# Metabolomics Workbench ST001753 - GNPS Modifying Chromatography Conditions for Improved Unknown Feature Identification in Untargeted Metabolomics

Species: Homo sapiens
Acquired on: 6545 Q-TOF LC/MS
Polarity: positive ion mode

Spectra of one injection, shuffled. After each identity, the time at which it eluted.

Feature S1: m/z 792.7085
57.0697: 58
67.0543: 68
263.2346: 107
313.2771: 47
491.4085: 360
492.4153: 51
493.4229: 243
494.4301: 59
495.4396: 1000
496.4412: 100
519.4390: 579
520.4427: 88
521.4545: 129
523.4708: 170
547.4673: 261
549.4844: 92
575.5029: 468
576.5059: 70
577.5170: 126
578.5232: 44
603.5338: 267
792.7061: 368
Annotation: triacylglycerol; TG 46:2; C49H90O6; [M+NH4]+. It comes off at 83.4 min.
Peak formulas, by exact mass: 792.7061: C49H94NO6+ (precursor); 603.5338: C39H71O4+; 577.5170: C37H69O4+; 575.5029: C37H67O4+; 549.4844: C35H65O4+; 523.4708: C33H63O4+; 521.4545: C33H61O4+; 519.4390: C33H59O4+; 495.4396: C31H59O4+; 493.4229: C31H57O4+; 491.4085: C31H55O4+; 67.0543: C5H7+; 57.0697: C4H9+

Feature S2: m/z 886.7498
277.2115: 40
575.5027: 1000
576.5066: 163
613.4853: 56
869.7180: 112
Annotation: Ion formula probably C55H100NO7+. It comes off at 82.8 min.
Peak formulas, by exact mass: 869.7180: C55H97O7+ loss of NH3; 575.5027: C37H67O4+

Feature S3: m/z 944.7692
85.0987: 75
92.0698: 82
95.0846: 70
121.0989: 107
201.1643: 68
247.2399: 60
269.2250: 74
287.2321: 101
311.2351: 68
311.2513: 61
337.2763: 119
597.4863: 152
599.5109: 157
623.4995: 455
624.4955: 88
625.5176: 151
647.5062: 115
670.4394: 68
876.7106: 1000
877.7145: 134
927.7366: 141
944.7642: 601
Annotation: Level 3: TG 58:10 | C61H98O6 | [M+NH4]+. It comes off at 91.4 min.
Peak formulas, by exact mass: 944.7642: C61H102NO6+ (precursor); 625.5176: C41H69O4+; 624.4955: C40H66NO4+; 623.4995: C41H67O4+; 597.4863: C39H65O4+; 337.2763: C24H35N+•; 311.2351: C22H31O+; 269.2250: C20H29+; 201.1643: C15H21+; 95.0846: C7H11+; 92.0698: C3H10NO2+

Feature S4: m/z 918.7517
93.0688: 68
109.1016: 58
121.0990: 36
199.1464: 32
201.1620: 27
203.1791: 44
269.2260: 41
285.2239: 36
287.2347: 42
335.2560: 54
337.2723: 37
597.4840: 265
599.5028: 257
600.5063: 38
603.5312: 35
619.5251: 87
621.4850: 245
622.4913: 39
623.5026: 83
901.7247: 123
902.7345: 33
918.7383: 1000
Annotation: [M+NH4]+ of TG 56:9, C59H96O6 (rule-based lipid annotation). It comes off at 85.8 min.
Peak formulas, by exact mass: 902.7345: C59H98O6+•; 901.7247: C59H97O6+ loss of NH3; 623.5026: C41H67O4+; 621.4850: C41H65O4+; 603.5312: C39H71O4+; 599.5028: C39H67O4+; 597.4840: C39H65O4+; 337.2723: C21H37O3+; 335.2560: C21H35O3+; 269.2260: C20H29+; 203.1791: C15H23+; 109.1016: C8H13+; 93.0688: C7H9+

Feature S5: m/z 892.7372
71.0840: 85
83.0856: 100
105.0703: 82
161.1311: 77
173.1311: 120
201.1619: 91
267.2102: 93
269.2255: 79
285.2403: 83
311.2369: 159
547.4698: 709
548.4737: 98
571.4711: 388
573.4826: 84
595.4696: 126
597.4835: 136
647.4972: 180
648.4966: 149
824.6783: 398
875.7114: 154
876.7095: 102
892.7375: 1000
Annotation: Composition C57H98NO6+; not identified further. (p = 0.96). It comes off at 85.2 min.
Peak formulas, by exact mass: 892.7375: C57H98NO6+ (precursor); 876.7095: C56H94NO6+ loss of CH4; 875.7114: C57H95O6+ loss of NH3; 824.6783: C52H90NO6+ loss of C5H8; 648.4966: C42H66NO4+; 595.4696: C39H63O4+; 571.4711: C37H63O4+; 547.4698: C35H63O4+; 311.2369: C22H31O+; 269.2255: C20H29+; 267.2102: C20H27+; 105.0703: C8H9+; 83.0856: C6H11+

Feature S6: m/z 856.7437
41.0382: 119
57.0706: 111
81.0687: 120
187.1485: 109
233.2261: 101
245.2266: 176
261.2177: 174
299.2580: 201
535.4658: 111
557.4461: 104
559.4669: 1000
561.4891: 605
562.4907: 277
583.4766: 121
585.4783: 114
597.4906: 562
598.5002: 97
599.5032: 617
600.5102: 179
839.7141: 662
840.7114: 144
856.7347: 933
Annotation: triacylglycerol; TG 51:5; C54H94O6; [M+NH4]+. Only the total of carbons and double bonds is known. It comes off at 86.5 min.
Peak formulas, by exact mass: 856.7347: C54H98NO6+ (precursor); 839.7141: C54H95O6+ loss of NH3; 600.5102: C39H68O4+•; 599.5032: C39H67O4+; 598.5002: C35H68NO6+; 561.4891: C36H65O4+; 299.2580: C18H35O3+; 245.2266: C18H29+; 233.2261: C17H29+; 187.1485: C14H19+; 81.0687: C6H9+; 57.0706: C4H9+; 41.0382: C3H5+

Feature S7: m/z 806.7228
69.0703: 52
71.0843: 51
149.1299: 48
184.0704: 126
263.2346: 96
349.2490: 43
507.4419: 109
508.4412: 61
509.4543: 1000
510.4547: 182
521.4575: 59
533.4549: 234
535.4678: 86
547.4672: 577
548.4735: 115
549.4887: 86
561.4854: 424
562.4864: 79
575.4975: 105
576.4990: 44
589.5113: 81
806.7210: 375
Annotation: Lipid: TG 47:2 (C50H92O6, [M+NH4]+). It comes off at 87.1 min.
Peak formulas, by exact mass: 806.7210: C50H96NO6+ (precursor); 561.4854: C36H65O4+; 549.4887: C35H65O4+; 533.4549: C34H61O4+; 521.4575: C33H61O4+; 509.4543: C32H61O4+; 507.4419: C32H59O4+; 69.0703: C5H9+

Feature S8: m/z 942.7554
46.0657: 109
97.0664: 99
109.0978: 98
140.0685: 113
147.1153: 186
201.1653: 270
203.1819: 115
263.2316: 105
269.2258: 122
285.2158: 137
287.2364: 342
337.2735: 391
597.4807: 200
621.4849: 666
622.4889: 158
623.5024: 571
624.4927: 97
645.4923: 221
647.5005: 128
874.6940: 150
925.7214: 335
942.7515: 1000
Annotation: Composition C61H100NO6+; not identified further. (p = 0.99). It comes off at 84.9 min.
Peak formulas, by exact mass: 942.7515: C61H100NO6+ (precursor); 874.6940: C56H92NO6+ loss of C5H8; 647.5005: C43H67O4+; 645.4923: C39H67NO6+•; 623.5024: C41H67O4+; 621.4849: C41H65O4+; 337.2735: C21H37O3+; 287.2364: C20H31O+; 269.2258: C20H29+

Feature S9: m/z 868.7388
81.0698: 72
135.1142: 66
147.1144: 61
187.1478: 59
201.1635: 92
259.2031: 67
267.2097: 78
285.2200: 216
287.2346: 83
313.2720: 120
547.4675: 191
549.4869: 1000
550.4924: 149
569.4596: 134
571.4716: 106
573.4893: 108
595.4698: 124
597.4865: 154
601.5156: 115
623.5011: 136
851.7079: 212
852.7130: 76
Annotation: Ion formula probably C55H98NO6+. It comes off at 87.1 min.
Peak formulas, by exact mass: 851.7079: C55H95O6+ loss of NH3; 623.5011: C41H67O4+; 601.5156: C39H69O4+; 597.4865: C39H65O4+; 595.4698: C39H63O4+; 573.4893: C37H65O4+; 571.4716: C37H63O4+; 549.4869: C35H65O4+; 313.2720: C19H37O3+; 285.2200: C20H29O+; 267.2097: C20H27+; 201.1635: C15H21+; 187.1478: C14H19+; 81.0698: C6H9+

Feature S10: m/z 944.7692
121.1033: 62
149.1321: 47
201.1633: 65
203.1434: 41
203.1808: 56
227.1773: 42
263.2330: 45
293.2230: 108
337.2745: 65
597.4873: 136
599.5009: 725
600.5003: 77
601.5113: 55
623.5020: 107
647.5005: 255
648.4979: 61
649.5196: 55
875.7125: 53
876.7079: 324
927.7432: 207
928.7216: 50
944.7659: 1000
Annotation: Composition C61H102NO6+; not identified further. (p = 0.96). It comes off at 90.2 min.
Peak formulas, by exact mass: 944.7659: C61H102NO6+ (precursor); 927.7432: C61H99O6+ loss of NH3; 876.7079: C56H94NO6+ loss of C5H8; 875.7125: C57H95O6+ loss of C4H7N; 649.5196: C43H69O4+; 648.4979: C42H66NO4+; 647.5005: C43H67O4+; 623.5020: C41H67O4+; 599.5009: C39H67O4+; 597.4873: C39H65O4+; 337.2745: C21H37O3+; 203.1434: C14H19O+; 201.1633: C15H21+; 149.1321: C11H17+

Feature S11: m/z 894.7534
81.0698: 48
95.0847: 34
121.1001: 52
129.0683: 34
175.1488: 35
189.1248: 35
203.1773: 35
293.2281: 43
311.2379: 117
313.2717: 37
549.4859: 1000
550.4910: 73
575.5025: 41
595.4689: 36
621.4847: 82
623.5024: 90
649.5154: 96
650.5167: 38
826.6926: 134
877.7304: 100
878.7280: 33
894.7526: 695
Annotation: [M+NH4]+ of TG 54:7, C57H96O6 (rule-based lipid annotation). It comes off at 91.9 min.
Peak formulas, by exact mass: 894.7526: C57H100NO6+ (precursor); 826.6926: C52H92NO6+ loss of C5H8; 649.5154: C43H69O4+; 623.5024: C41H67O4+; 621.4847: C41H65O4+; 575.5025: C37H67O4+; 549.4859: C35H65O4+; 121.1001: C9H13+; 81.0698: C6H9+

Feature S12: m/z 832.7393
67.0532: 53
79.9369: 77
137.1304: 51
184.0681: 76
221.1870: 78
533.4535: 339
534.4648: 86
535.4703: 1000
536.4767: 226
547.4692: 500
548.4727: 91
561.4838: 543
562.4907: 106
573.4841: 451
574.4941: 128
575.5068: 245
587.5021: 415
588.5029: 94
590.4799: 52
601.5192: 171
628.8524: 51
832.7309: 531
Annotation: triacylglycerol; TG 49:3; C52H94O6; [M+NH4]+. Sum composition; the individual chains are not resolved. It comes off at 89.0 min.
Peak formulas, by exact mass: 832.7309: C52H98NO6+ (precursor); 601.5192: C39H69O4+; 587.5021: C38H67O4+; 574.4941: C37H66O4+•; 573.4841: C37H65O4+; 561.4838: C36H65O4+; 547.4692: C35H63O4+; 535.4703: C34H63O4+; 533.4535: C34H61O4+; 67.0532: C5H7+

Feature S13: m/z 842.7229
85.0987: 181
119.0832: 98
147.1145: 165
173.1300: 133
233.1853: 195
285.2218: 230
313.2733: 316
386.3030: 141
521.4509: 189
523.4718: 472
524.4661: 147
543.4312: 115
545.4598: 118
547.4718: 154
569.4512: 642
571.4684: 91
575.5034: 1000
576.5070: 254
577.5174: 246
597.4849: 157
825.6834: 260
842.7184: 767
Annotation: Composition C53H96NO6+; not identified further. (p = 0.97). It comes off at 85.0 min.
Peak formulas, by exact mass: 842.7184: C53H96NO6+ (precursor); 597.4849: C39H65O4+; 577.5174: C37H69O4+; 575.5034: C37H67O4+; 571.4684: C37H63O4+; 547.4718: C35H63O4+; 524.4661: C32H62NO4+; 523.4718: C33H63O4+; 386.3030: C25H40NO2+; 313.2733: C19H37O3+; 285.2218: C20H29O+

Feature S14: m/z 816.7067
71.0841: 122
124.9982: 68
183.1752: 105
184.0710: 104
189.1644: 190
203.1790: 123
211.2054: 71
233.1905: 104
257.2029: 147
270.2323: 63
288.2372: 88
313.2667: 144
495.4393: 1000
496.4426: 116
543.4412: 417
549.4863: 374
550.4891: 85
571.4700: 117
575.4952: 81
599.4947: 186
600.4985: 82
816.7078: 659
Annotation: Lipid: TG 48:4 (C51H90O6, [M+NH4]+). It comes off at 82.2 min.
Peak formulas, by exact mass: 816.7078: C51H94NO6+ (precursor); 571.4700: C37H63O4+; 549.4863: C35H65O4+; 543.4412: C35H59O4+; 495.4393: C31H59O4+; 233.1905: C16H25O+; 211.2054: C14H27O+; 203.1790: C15H23+

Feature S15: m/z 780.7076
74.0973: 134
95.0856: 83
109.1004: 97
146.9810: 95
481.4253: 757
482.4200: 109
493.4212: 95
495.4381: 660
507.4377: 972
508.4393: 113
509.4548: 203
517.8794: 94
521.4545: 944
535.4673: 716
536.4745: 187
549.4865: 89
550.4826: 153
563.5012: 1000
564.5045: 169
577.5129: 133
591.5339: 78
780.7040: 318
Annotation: Composition C48H94NO6+; not identified further. (p = 1.00). It comes off at 84.4 min.
Peak formulas, by exact mass: 780.7040: C48H94NO6+ (precursor); 591.5339: C38H71O4+; 563.5012: C36H67O4+; 550.4826: C34H64NO4+; 549.4865: C35H65O4+; 521.4545: C33H61O4+; 509.4548: C32H61O4+; 507.4377: C32H59O4+; 495.4381: C31H59O4+; 482.4200: C29H56NO4+; 481.4253: C30H57O4+; 109.1004: C8H13+; 95.0856: C7H11+

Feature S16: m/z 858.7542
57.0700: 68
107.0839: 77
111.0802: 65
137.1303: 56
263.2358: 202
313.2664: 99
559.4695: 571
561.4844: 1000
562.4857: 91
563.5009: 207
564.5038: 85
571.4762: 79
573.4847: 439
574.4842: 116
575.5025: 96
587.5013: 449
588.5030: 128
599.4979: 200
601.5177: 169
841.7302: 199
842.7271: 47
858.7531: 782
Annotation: Lipid: TG 51:4 (C54H96O6, [M+NH4]+). It comes off at 91.9 min.
Peak formulas, by exact mass: 858.7531: C54H100NO6+ (precursor); 841.7302: C54H97O6+ loss of NH3; 601.5177: C39H69O4+; 587.5013: C38H67O4+; 575.5025: C37H67O4+; 574.4842: C36H64NO4+; 573.4847: C37H65O4+; 563.5009: C36H67O4+; 561.4844: C36H65O4+; 559.4695: C36H63O4+; 263.2358: C18H31O+; 111.0802: C7H11O+; 57.0700: C4H9+

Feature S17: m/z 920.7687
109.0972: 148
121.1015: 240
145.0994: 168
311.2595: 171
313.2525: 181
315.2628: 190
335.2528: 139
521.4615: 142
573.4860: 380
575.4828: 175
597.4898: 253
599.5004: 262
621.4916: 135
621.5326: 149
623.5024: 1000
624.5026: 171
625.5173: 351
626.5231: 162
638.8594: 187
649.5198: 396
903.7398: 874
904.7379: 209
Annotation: Composition C59H102NO6+; not identified further. (p = 0.96). It comes off at 91.0 min.
Peak formulas, by exact mass: 904.7379: C58H98NO6+ loss of CH4; 903.7398: C59H99O6+ loss of NH3; 649.5198: C43H69O4+; 625.5173: C41H69O4+; 623.5024: C41H67O4+; 621.5326: C38H71NO5+•; 599.5004: C39H67O4+; 575.4828: C40H63O2+; 573.4860: C37H65O4+; 313.2525: C22H33O+; 311.2595: C22H33N+•; 121.1015: C9H13+

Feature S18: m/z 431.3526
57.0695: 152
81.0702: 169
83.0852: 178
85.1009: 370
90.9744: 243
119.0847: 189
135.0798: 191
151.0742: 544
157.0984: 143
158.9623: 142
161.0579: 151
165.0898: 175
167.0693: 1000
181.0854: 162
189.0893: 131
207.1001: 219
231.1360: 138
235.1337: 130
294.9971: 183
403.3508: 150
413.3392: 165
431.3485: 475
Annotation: Composition C28H47O3+; not identified further. (p = 0.95). It comes off at 85.0 min.
Peak formulas, by exact mass: 431.3485: C28H47O3+ (precursor); 413.3392: C28H45O2+ loss of H2O; 181.0854: C10H13O3+; 167.0693: C9H11O3+; 165.0898: C10H13O2+; 151.0742: C9H11O2+; 135.0798: C9H11O+; 119.0847: C9H11+; 85.1009: C6H13+; 83.0852: C6H11+; 81.0702: C6H9+; 57.0695: C4H9+

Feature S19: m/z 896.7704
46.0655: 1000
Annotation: Composition C57H102NO6+; not identified further. Class: Glycerolipids. (p = 0.91). It comes off at 84.4 min.

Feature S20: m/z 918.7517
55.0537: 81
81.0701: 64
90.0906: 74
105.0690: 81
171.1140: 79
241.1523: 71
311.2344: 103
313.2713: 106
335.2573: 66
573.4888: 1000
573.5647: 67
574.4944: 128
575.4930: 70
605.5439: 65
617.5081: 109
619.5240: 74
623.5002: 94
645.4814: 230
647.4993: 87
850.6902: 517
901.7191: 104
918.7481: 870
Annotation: Composition C59H100NO6+; not identified further. (p = 0.95). It comes off at 88.7 min.
Peak formulas, by exact mass: 918.7481: C59H100NO6+ (precursor); 850.6902: C54H92NO6+ loss of C5H8; 647.4993: C43H67O4+; 623.5002: C41H67O4+; 335.2573: C21H35O3+; 105.0690: C8H9+; 81.0701: C6H9+; 55.0537: C4H7+
